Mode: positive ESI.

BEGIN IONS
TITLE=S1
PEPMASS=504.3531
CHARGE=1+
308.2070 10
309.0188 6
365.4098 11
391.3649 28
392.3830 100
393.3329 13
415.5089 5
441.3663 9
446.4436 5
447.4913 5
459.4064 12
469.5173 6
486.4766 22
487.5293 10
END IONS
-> No confident match or formula. Retention 675 s.

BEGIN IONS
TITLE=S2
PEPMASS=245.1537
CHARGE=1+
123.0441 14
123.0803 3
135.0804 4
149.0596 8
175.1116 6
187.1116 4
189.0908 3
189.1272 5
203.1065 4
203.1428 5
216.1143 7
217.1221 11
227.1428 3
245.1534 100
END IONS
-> The ion is C16H21O2+. Estimated probability 0.93. Retention 680 s.
Peak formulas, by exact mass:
  123.0441 = C7H7O2+
  123.0803 = C8H11O+
  135.0804 = C9H11O+
  149.0596 = C9H9O2+
  175.1116 = C12H15O+
  187.1116 = C13H15O+
  189.0908 = C12H13O2+
  189.1272 = C13H17O+
  203.1065 = C13H15O2+
  203.1428 = C14H19O+
  216.1143 = C14H16O2+•
  217.1221 = C14H17O2+
  227.1428 = C16H19O+
  245.1534 = C16H21O2+ precursor

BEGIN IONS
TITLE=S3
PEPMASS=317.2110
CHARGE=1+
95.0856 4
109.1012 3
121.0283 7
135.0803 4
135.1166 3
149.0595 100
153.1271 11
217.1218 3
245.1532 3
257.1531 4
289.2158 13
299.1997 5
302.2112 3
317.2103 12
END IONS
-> The ion is C20H29O3+. Estimated probability 0.99. Retention 684 s.
Peak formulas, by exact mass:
  121.0283 = C7H5O2+
  149.0595 = C9H9O2+
  153.1271 = C10H17O+
  289.2158 = C19H29O2+
  299.1997 = C20H27O2+
  317.2103 = C20H29O3+ precursor

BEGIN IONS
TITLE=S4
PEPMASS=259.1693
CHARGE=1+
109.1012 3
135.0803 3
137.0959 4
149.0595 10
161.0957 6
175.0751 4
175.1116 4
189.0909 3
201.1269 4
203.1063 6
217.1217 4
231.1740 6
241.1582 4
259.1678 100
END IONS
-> Tentative composition C17H23O2+. This ion alone may not settle the call. Estimated probability 0.77. Retention 685 s.
Peak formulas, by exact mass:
  109.1012 = C8H13+
  135.0803 = C9H11O+
  137.0959 = C9H13O+
  149.0595 = C9H9O2+
  161.0957 = C11H13O+
  175.0751 = C11H11O2+
  175.1116 = C12H15O+
  189.0909 = C12H13O2+
  201.1269 = C14H17O+
  203.1063 = C13H15O2+
  217.1217 = C14H17O2+
  231.1740 = C16H23O+
  241.1582 = C17H21O+
  259.1678 = C17H23O2+ precursor

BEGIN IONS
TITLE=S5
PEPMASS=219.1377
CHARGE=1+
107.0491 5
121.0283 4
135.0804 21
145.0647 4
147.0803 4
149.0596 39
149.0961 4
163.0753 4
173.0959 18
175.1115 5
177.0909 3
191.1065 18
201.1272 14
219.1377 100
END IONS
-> The ion is C14H19O2+. Estimated probability 1.00. Retention 693 s.
Peak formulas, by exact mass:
  107.0491 = C7H7O+
  121.0283 = C7H5O2+
  135.0804 = C9H11O+
  145.0647 = C10H9O+
  147.0803 = C10H11O+
  149.0596 = C9H9O2+
  149.0961 = C10H13O+
  163.0753 = C10H11O2+
  173.0959 = C12H13O+
  175.1115 = C12H15O+
  177.0909 = C11H13O2+
  191.1065 = C12H15O2+
  201.1272 = C14H17O+
  219.1377 = C14H19O2+ precursor

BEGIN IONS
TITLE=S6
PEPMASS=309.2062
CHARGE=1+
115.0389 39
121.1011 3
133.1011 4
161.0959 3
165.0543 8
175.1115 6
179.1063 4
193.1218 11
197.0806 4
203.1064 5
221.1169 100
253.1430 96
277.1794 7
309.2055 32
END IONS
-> The ion is C18H29O4+. Estimated probability 0.99. Retention 722 s.
Peak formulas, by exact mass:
  115.0389 = C5H7O3+
  133.1011 = C10H13+
  165.0543 = C9H9O3+
  175.1115 = C12H15O+
  193.1218 = C12H17O2+
  197.0806 = C10H13O4+
  221.1169 = C13H17O3+
  253.1430 = C14H21O4+
  277.1794 = C17H25O3+
  309.2055 = C18H29O4+ precursor

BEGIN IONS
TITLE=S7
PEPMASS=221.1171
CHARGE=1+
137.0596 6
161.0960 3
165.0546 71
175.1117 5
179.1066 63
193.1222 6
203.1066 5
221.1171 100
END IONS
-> The ion is C13H17O3+. Estimated probability 1.00. Retention 722 s.
Peak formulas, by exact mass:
  137.0596 = C8H9O2+
  161.0960 = C11H13O+
  165.0546 = C9H9O3+
  175.1117 = C12H15O+
  179.1066 = C11H15O2+
  193.1222 = C12H17O2+
  203.1066 = C13H15O2+
  221.1171 = C13H17O3+ precursor

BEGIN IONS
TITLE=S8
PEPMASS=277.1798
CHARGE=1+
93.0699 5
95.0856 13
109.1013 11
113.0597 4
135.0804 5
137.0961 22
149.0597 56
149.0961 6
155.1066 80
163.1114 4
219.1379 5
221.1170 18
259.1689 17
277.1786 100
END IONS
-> The ion is C17H25O3+. Estimated probability 0.97. Retention 724 s.
Peak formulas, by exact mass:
  93.0699 = C7H9+
  95.0856 = C7H11+
  109.1013 = C8H13+
  113.0597 = C6H9O2+
  135.0804 = C9H11O+
  137.0961 = C9H13O+
  149.0597 = C9H9O2+
  149.0961 = C10H13O+
  155.1066 = C9H15O2+
  163.1114 = C11H15O+
  219.1379 = C14H19O2+
  221.1170 = C13H17O3+
  259.1689 = C17H23O2+
  277.1786 = C17H25O3+ precursor

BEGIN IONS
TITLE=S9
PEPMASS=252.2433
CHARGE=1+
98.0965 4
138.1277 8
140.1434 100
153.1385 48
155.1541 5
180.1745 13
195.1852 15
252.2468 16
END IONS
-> Ion C15H30N3+, likely [M+H]+ of C15H29N3; structure open. Estimated probability 0.98. Retention 736 s.
Peak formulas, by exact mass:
  138.1277 = C9H16N+
  140.1434 = C9H18N+
  153.1385 = C9H17N2+
  155.1541 = C9H19N2+
  180.1745 = C12H22N+
  195.1852 = C12H23N2+

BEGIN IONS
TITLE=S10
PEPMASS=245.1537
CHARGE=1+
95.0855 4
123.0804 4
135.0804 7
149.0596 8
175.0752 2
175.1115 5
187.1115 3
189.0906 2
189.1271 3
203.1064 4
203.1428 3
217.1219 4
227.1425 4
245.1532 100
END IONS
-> The ion is C16H21O2+. Estimated probability 0.93. Retention 741 s.
Peak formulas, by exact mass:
  95.0855 = C7H11+
  123.0804 = C8H11O+
  135.0804 = C9H11O+
  149.0596 = C9H9O2+
  175.0752 = C11H11O2+
  175.1115 = C12H15O+
  187.1115 = C13H15O+
  189.0906 = C12H13O2+
  189.1271 = C13H17O+
  203.1064 = C13H15O2+
  203.1428 = C14H19O+
  217.1219 = C14H17O2+
  227.1425 = C16H19O+
  245.1532 = C16H21O2+ precursor

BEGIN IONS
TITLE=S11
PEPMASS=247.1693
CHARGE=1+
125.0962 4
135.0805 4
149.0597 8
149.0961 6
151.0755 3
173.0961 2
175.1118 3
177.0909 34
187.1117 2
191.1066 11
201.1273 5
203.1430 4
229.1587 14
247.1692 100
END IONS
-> The ion is C16H23O2+. Estimated probability 1.00. Retention 760 s.
Peak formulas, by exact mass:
  125.0962 = C8H13O+
  135.0805 = C9H11O+
  149.0597 = C9H9O2+
  149.0961 = C10H13O+
  151.0755 = C9H11O2+
  173.0961 = C12H13O+
  175.1118 = C12H15O+
  177.0909 = C11H13O2+
  187.1117 = C13H15O+
  191.1066 = C12H15O2+
  201.1273 = C14H17O+
  203.1430 = C14H19O+
  229.1587 = C16H21O+
  247.1692 = C16H23O2+ precursor

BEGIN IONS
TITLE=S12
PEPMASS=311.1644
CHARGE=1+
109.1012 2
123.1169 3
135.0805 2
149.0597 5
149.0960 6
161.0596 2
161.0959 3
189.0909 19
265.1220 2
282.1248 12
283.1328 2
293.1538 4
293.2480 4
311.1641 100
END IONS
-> Ion C20H23O3+, likely [M+H]+ of C20H22O3; structure open. Estimated probability 0.95. Retention 761 s.
Peak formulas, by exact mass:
  109.1012 = C8H13+
  123.1169 = C9H15+
  135.0805 = C9H11O+
  149.0597 = C9H9O2+
  149.0960 = C10H13O+
  161.0596 = C10H9O2+
  161.0959 = C11H13O+
  189.0909 = C12H13O2+
  265.1220 = C18H17O2+
  282.1248 = C18H18O3+•
  283.1328 = C18H19O3+
  293.1538 = C20H21O2+
  311.1641 = C20H23O3+ precursor

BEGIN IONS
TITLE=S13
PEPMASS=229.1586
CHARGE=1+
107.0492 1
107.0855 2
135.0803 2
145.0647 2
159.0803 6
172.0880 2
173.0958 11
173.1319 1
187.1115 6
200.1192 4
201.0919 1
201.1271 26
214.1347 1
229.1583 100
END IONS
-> The ion is C16H21O+. Estimated probability 0.99. Retention 771 s.
Peak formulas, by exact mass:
  107.0855 = C8H11+
  135.0803 = C9H11O+
  145.0647 = C10H9O+
  159.0803 = C11H11O+
  173.0958 = C12H13O+
  187.1115 = C13H15O+
  200.1192 = C14H16O+•
  201.1271 = C14H17O+
  229.1583 = C16H21O+ precursor

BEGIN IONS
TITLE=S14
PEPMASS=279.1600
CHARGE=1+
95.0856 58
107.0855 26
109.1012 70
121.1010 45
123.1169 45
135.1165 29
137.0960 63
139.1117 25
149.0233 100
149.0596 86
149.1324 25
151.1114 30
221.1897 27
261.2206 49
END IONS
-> Ion C16H23O4+, likely [M+H]+ of C16H22O4; structure open. Class: Benzene and substituted derivatives. Estimated probability 0.95. Retention 783 s.
Peak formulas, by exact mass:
  95.0856 = C7H11+
  107.0855 = C8H11+
  109.1012 = C8H13+
  121.1010 = C9H13+
  123.1169 = C9H15+
  135.1165 = C10H15+
  137.0960 = C9H13O+
  139.1117 = C9H15O+
  149.0233 = C8H5O3+
  149.0596 = C9H9O2+
  149.1324 = C11H17+
  151.1114 = C10H15O+
Structure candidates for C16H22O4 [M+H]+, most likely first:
  Dibutyl phthalate, CCCCOC(=O)c1ccccc1C(=O)OCCCC (0.19)
  Diisobutyl phthalate, CC(C)COC(=O)c1ccccc1C(=O)OCC(C)C (0.12)
  not listed (0.69)

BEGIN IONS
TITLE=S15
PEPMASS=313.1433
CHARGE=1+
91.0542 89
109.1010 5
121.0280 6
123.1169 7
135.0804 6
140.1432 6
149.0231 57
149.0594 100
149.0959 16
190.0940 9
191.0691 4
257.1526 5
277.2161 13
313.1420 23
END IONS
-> The ion is C19H21O4+. Estimated probability 1.00. Retention 806 s.
Peak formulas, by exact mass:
  91.0542 = C7H7+
  109.1010 = C8H13+
  121.0280 = C7H5O2+
  123.1169 = C9H15+
  135.0804 = C9H11O+
  149.0231 = C8H5O3+
  149.0594 = C9H9O2+
  149.0959 = C10H13O+
  191.0691 = C11H11O3+
  257.1526 = C17H21O2+
  313.1420 = C19H21O4+ precursor

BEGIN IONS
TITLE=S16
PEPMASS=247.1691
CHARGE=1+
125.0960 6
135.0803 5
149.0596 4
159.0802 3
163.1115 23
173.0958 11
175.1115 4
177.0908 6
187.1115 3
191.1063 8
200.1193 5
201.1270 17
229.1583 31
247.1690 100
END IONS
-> Ion C16H23O2+, likely [M+H]+ of C16H22O2; structure open. Estimated probability 0.94. Retention 821 s.
Peak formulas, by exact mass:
  125.0960 = C8H13O+
  135.0803 = C9H11O+
  149.0596 = C9H9O2+
  159.0802 = C11H11O+
  163.1115 = C11H15O+
  173.0958 = C12H13O+
  175.1115 = C12H15O+
  177.0908 = C11H13O2+
  187.1115 = C13H15O+
  191.1063 = C12H15O2+
  200.1193 = C14H16O+•
  201.1270 = C14H17O+
  229.1583 = C16H21O+
  247.1690 = C16H23O2+ precursor

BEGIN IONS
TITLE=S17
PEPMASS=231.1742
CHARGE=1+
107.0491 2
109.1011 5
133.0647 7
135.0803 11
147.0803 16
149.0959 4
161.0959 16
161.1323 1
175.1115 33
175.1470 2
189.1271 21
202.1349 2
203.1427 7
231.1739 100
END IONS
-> The ion is C16H23O+. Estimated probability 0.99. Retention 821 s.
Peak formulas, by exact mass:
  107.0491 = C7H7O+
  109.1011 = C8H13+
  133.0647 = C9H9O+
  135.0803 = C9H11O+
  147.0803 = C10H11O+
  149.0959 = C10H13O+
  161.0959 = C11H13O+
  161.1323 = C12H17+
  175.1115 = C12H15O+
  175.1470 = C13H19+
  189.1271 = C13H17O+
  203.1427 = C14H19O+
  231.1739 = C16H23O+ precursor

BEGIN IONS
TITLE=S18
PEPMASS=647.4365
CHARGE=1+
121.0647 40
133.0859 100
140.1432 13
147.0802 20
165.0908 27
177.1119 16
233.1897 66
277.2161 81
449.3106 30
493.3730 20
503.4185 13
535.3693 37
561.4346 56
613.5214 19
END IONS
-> Ion C34H63O11+, likely [M+H]+ of C34H62O11; structure open. Estimated probability 0.92. Retention 836 s.
Peak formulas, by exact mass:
  121.0647 = C8H9O+
  133.0859 = C6H13O3+
  147.0802 = C10H11O+
  165.0908 = C10H13O2+
  177.1119 = C8H17O4+
  233.1897 = C16H25O+
  277.2161 = C18H29O2+
  449.3106 = C23H45O8+
  493.3730 = C26H53O8+
  561.4346 = C31H61O8+
Structure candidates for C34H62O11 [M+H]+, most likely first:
  Oxtoxynol-10, CC(C)(C)CC(C)(C)c1ccc(OCCOCCOCCOCCOCCOCCOCCOCCOCCOCCO)cc1 (0.45)
  CCCCCCCCc1ccc(OCCOCCOCCOCCOCCOCCOCCOCCOCCOCCO)cc1 (0.10)
  CC(C)(C)CC(C)(C)c1ccccc1OCCOCCOCCOCCOCCOCCOCCOCCOCCOCCO (0.04)
  not listed (0.41)

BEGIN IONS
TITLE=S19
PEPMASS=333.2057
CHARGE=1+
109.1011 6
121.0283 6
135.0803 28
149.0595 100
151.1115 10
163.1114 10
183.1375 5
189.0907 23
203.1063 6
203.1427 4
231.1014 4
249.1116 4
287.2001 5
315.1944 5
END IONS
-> Ion C20H29O4+, likely [M+H]+ of C20H28O4; structure open. Estimated probability 0.93. Retention 844 s.
Peak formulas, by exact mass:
  109.1011 = C8H13+
  121.0283 = C7H5O2+
  135.0803 = C9H11O+
  149.0595 = C9H9O2+
  151.1115 = C10H15O+
  163.1114 = C11H15O+
  183.1375 = C11H19O2+
  189.0907 = C12H13O2+
  203.1063 = C13H15O2+
  249.1116 = C14H17O4+
  287.2001 = C19H27O2+
  315.1944 = C20H27O3+

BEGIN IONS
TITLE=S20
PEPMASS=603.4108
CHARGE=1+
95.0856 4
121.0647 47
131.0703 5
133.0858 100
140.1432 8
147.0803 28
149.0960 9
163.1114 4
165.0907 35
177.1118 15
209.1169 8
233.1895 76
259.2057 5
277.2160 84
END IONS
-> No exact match. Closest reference: Nonoxynol-9, CCCCCCCCCc1ccc(OCCOCCOCCOCCOCCOCCOCCOCCOCCO)cc1 ([M+H]+ 617.4259), shifted by -14.0157 (-CH2). That gives C32H58O10 ([M+H]+). Suggests one CH2 fewer (demethylated form or lower homolog). Treat the relationship as a lead only. Retention 847 s.
Peak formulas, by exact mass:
  121.0647 = C8H9O+
  133.0858 = C6H13O3+
  147.0803 = C10H11O+
  165.0907 = C10H13O2+
  177.1118 = C8H17O4+
  209.1169 = C12H17O3+
  233.1895 = C16H25O+
  277.2160 = C18H29O2+

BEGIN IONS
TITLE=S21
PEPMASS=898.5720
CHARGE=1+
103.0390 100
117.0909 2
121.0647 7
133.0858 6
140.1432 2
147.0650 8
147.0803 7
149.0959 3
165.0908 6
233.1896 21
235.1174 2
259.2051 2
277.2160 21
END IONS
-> Ion C44H84NO17+, likely [M+NH4]+ of C44H80O17; structure open. Estimated probability 0.97. Retention 868 s.
Peak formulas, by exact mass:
  103.0390 = C4H7O3+
  121.0647 = C8H9O+
  133.0858 = C6H13O3+
  147.0650 = C6H11O4+
  147.0803 = C10H11O+
  165.0908 = C10H13O2+
  233.1896 = C16H25O+
  277.2160 = C18H29O2+
Structure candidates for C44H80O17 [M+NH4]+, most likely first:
  CCCCCCCCc1ccc(OCCOCCOCCOCCOCCOCCOCCOCCOCCOCCOCCOCCOCCOCCOCC(=O)O)cc1 (0.26)
  CC(C)(C)CC(C)(C)c1ccc(OCCOCCOCCOCCOCCOCCOCCOCCOCCOCCOCCOCCOCCOCCOCC(=O)O)cc1 (in silico) (0.09)
  not listed (0.65)

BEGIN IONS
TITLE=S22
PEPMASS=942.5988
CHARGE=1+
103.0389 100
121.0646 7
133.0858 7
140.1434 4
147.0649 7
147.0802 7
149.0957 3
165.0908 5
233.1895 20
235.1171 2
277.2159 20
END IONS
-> Ion C46H88NO18+, likely [M+NH4]+ of C46H84O18; structure open. Estimated probability 0.93. Retention 870 s.
Peak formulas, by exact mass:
  103.0389 = C4H7O3+
  121.0646 = C8H9O+
  133.0858 = C6H13O3+
  147.0649 = C6H11O4+
  147.0802 = C10H11O+
  165.0908 = C10H13O2+
  233.1895 = C16H25O+
  277.2159 = C18H29O2+
Structure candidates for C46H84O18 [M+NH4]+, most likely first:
  CCCCCCCCc1ccc(OCCOCCOCCOCCOCCOCCOCCOCCOCCOCCOCCOCCOCCOCCOCCOCC(=O)O)cc1 (0.31)
  CC(C)(C)CC(C)(C)c1ccc(OCCOCCOCCOCCOCCOCCOCCOCCOCCOCCOCCOCCOCCOCCOCCOCC(=O)O)cc1 (in silico) (0.12)
  not listed (0.57)

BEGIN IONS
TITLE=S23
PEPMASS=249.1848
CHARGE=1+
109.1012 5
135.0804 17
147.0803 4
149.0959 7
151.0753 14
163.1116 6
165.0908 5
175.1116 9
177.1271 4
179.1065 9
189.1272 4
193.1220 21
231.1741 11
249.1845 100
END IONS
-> The ion is C16H25O2+. Estimated probability 1.00. Retention 882 s.
Peak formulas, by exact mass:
  109.1012 = C8H13+
  135.0804 = C9H11O+
  147.0803 = C10H11O+
  149.0959 = C10H13O+
  151.0753 = C9H11O2+
  163.1116 = C11H15O+
  165.0908 = C10H13O2+
  175.1116 = C12H15O+
  177.1271 = C12H17O+
  179.1065 = C11H15O2+
  189.1272 = C13H17O+
  193.1220 = C12H17O2+
  231.1741 = C16H23O+
  249.1845 = C16H25O2+ precursor

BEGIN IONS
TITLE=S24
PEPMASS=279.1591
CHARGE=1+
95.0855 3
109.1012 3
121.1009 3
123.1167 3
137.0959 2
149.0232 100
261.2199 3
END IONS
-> Tentative: Dibutyl phthalate (C16H22O4, [M+H]+), CCCCOC(=O)c1ccccc1C(=O)OCCCC, or a close isomer. Retention 909 s.
Peak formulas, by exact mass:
  95.0855 = C7H11+
  109.1012 = C8H13+
  121.1009 = C9H13+
  123.1167 = C9H15+
  137.0959 = C9H13O+
  149.0232 = C8H5O3+

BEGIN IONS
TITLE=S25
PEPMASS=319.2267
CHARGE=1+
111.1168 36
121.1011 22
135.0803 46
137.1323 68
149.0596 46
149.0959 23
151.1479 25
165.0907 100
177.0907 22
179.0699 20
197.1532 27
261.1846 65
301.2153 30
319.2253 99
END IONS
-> The ion is C20H31O3+. Estimated probability 0.99. Retention 916 s.
Peak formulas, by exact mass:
  111.1168 = C8H15+
  121.1011 = C9H13+
  135.0803 = C9H11O+
  137.1323 = C10H17+
  149.0596 = C9H9O2+
  149.0959 = C10H13O+
  151.1479 = C11H19+
  165.0907 = C10H13O2+
  177.0907 = C11H13O2+
  179.0699 = C10H11O3+
  197.1532 = C12H21O2+
  261.1846 = C17H25O2+
  301.2153 = C20H29O2+
  319.2253 = C20H31O3+ precursor

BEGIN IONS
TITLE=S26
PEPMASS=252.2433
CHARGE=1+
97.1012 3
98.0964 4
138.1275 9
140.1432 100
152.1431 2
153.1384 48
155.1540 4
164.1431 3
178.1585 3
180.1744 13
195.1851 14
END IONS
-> Ion C15H30N3+, likely [M+H]+ of C15H29N3; structure open. Estimated probability 0.97. Retention 917 s.
Peak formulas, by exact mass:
  138.1275 = C9H16N+
  140.1432 = C9H18N+
  153.1384 = C9H17N2+
  155.1540 = C9H19N2+
  180.1744 = C12H22N+
  195.1851 = C12H23N2+

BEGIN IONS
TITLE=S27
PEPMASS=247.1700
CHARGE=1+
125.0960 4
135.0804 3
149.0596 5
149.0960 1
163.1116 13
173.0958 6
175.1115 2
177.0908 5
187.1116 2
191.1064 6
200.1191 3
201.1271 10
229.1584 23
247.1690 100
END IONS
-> Ion C16H23O2+, likely [M+H]+ of C16H22O2; structure open. Estimated probability 0.94. Retention 927 s.
Peak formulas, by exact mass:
  125.0960 = C8H13O+
  135.0804 = C9H11O+
  149.0596 = C9H9O2+
  149.0960 = C10H13O+
  163.1116 = C11H15O+
  173.0958 = C12H13O+
  175.1115 = C12H15O+
  177.0908 = C11H13O2+
  187.1116 = C13H15O+
  191.1064 = C12H15O2+
  200.1191 = C14H16O+•
  201.1271 = C14H17O+
  229.1584 = C16H21O+
  247.1690 = C16H23O2+ precursor

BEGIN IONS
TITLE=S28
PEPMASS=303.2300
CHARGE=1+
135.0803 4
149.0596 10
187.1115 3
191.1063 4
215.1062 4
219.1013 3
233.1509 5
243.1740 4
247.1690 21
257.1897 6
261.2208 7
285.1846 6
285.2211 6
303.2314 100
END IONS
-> Tentative composition C20H31O2+. Estimated probability 0.86. Retention 936 s.
Peak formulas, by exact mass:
  135.0803 = C9H11O+
  149.0596 = C9H9O2+
  187.1115 = C13H15O+
  191.1063 = C12H15O2+
  243.1740 = C17H23O+
  247.1690 = C16H23O2+
  257.1897 = C18H25O+
  261.2208 = C18H29O+
  285.2211 = C20H29O+
  303.2314 = C20H31O2+ precursor

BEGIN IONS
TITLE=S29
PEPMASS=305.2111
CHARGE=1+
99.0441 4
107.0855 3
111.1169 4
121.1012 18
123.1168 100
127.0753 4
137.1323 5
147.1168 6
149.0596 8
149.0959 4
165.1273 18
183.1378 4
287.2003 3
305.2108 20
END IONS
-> The ion is C19H29O3+. Estimated probability 0.98. Retention 937 s.
Peak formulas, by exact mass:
  99.0441 = C5H7O2+
  121.1012 = C9H13+
  123.1168 = C9H15+
  137.1323 = C10H17+
  147.1168 = C11H15+
  149.0596 = C9H9O2+
  149.0959 = C10H13O+
  165.1273 = C11H17O+
  305.2108 = C19H29O3+ precursor

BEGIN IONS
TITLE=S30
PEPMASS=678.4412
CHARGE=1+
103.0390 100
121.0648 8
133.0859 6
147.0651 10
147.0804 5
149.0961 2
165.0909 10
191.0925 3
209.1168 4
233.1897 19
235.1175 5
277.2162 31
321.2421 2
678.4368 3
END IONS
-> Ion C34H64NO12+, likely [M+NH4]+ of C34H60O12; structure open. Estimated probability 0.99. Retention 938 s.
Peak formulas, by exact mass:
  103.0390 = C4H7O3+
  121.0648 = C8H9O+
  133.0859 = C6H13O3+
  147.0651 = C6H11O4+
  147.0804 = C10H11O+
  165.0909 = C10H13O2+
  233.1897 = C16H25O+
  235.1175 = C10H19O6+
  277.2162 = C18H29O2+
  678.4368 = C34H64NO12+ precursor
Structure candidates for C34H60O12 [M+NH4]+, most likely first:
  CC(C)(C)CC(C)(C)c1ccc(OCCOCCOCCOCCOCCOCCOCCOCCOCCOCC(=O)O)cc1 (in silico) (0.14)
  CCCCCCCCc1ccc(OCCOCCOCCOCCOCCOCCOCCOCCOCCOCC(=O)O)cc1 (0.14)
  not listed (0.72)

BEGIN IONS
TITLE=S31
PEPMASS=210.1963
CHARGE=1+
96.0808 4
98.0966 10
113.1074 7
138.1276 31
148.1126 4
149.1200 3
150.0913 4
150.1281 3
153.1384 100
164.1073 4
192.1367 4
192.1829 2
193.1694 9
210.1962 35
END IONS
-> Ion C12H24N3+, likely [M+H]+ of C12H23N3; structure open. Estimated probability 0.85. Retention 939 s.
Peak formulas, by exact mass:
  96.0808 = C6H10N+
  98.0966 = C6H12N+
  113.1074 = C6H13N2+
  138.1276 = C9H16N+
  153.1384 = C9H17N2+
  193.1694 = C12H21N2+
  210.1962 = C12H24N3+ precursor

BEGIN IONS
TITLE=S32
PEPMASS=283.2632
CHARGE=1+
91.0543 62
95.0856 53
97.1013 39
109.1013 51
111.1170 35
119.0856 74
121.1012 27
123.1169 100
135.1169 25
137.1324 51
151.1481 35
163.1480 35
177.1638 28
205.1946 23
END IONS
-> The ion is C18H35O2+. Estimated probability 0.99. Retention 941 s.
Peak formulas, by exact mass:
  91.0543 = C7H7+
  95.0856 = C7H11+
  97.1013 = C7H13+
  109.1013 = C8H13+
  111.1170 = C8H15+
  119.0856 = C9H11+
  121.1012 = C9H13+
  123.1169 = C9H15+
  135.1169 = C10H15+
  137.1324 = C10H17+
  151.1481 = C11H19+
  205.1946 = C15H25+

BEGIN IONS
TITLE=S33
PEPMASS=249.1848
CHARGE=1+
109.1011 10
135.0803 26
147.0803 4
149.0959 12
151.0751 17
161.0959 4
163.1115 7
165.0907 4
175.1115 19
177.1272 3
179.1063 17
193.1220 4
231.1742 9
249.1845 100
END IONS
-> Ion C16H25O2+, likely [M+H]+ of C16H24O2; structure open. Estimated probability 0.97. Retention 942 s.
Peak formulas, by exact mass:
  109.1011 = C8H13+
  135.0803 = C9H11O+
  147.0803 = C10H11O+
  149.0959 = C10H13O+
  151.0751 = C9H11O2+
  161.0959 = C11H13O+
  163.1115 = C11H15O+
  165.0907 = C10H13O2+
  175.1115 = C12H15O+
  177.1272 = C12H17O+
  179.1063 = C11H15O2+
  193.1220 = C12H17O2+
  231.1742 = C16H23O+
  249.1845 = C16H25O2+ precursor

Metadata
Organism or sample type: Homo sapiens
MS platform: LTQ Orbitrap Velos
Method: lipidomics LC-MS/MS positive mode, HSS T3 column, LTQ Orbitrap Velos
Treatment: mock infection
Time: 12 h
Material: primary human airway epithelial cells
Dataset: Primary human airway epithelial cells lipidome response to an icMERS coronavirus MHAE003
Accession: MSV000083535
